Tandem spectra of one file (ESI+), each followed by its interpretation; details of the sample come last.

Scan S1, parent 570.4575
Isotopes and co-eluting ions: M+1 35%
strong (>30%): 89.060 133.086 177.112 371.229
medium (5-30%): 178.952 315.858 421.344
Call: C29H64NO9+; most likely C29H60O9 as [M+NH4]+. No structure assigned. It comes off at 11.7 min. CE 30.
Structure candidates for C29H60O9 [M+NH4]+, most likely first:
- CCCCCCCCCCCC(C)OCCOCCOCCOCCOCCOCCOCCOCCO (26%)
- CCCCCCCCCCCCCOCCOCCOCCOCCOCCOCCOCCOCCO (14%)
- CCCCCCCCCCC(CC)OCCOCCOCCOCCOCCOCCOCCOCCO (in silico) (4%)
- CCCCCCC(CCCCCC)OCCOCCOCCOCCOCCOCCOCCOCCO (in silico) (3%)
- not listed (53%)
Peaks:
- 177.112 = C8H17O4+
- 133.086 = C6H13O3+
- 89.060 = C4H9O2+

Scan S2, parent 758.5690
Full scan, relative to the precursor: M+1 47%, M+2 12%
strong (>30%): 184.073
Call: [M+H]+ of PC 34:2, C42H80NO8P. It comes off at 11.7 min. CE 30.
Peaks:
- 184.073 = C5H15NO4P+

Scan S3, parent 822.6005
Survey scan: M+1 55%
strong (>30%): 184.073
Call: Composition C47H85NO8P+; not identified further. It comes off at 11.7 min. CE 30.
Peaks:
- 184.073 = C5H15NO4P+

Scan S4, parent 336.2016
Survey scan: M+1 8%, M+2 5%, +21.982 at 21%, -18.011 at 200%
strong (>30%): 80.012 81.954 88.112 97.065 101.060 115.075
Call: Composition C15H30NO7+; not identified further. Another ion of the same compound would help confirm this. It comes off at 11.7 min. CE 30.
Peaks:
- 115.075 = C6H11O2+
- 101.060 = C5H9O2+
- 97.065 = C6H9O+
- 88.112 = C5H14N+
- 80.012 = C4H2NO+

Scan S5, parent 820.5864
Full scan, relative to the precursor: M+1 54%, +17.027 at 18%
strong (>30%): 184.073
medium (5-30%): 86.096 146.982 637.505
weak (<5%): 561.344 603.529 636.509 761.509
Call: C47H83NO8P+; most likely C47H82NO8P as [M+H]+. No structure assigned. It comes off at 11.7 min. CE 30.
Peaks:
- 761.509 = C44H74O8P+ loss of C3H9N
- 636.509 = C38H71NO4P+ loss of C9H12O4
- 184.073 = C5H15NO4P+
- 86.096 = C5H12N+

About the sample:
Source: Caenorhabditis elegans
Acquired on: Thermo Orbitrap ID-X Tribrid
Method: positive mode lipidomics, C18
Genotype: osm-8(dr170) mutant
Medium: NGM plates with OP50, 51 mM NaCl
Material: whole worms (day 1 adults)
Time: day 1 adult
Run details: sample source: C.Elegans tissue
Dataset: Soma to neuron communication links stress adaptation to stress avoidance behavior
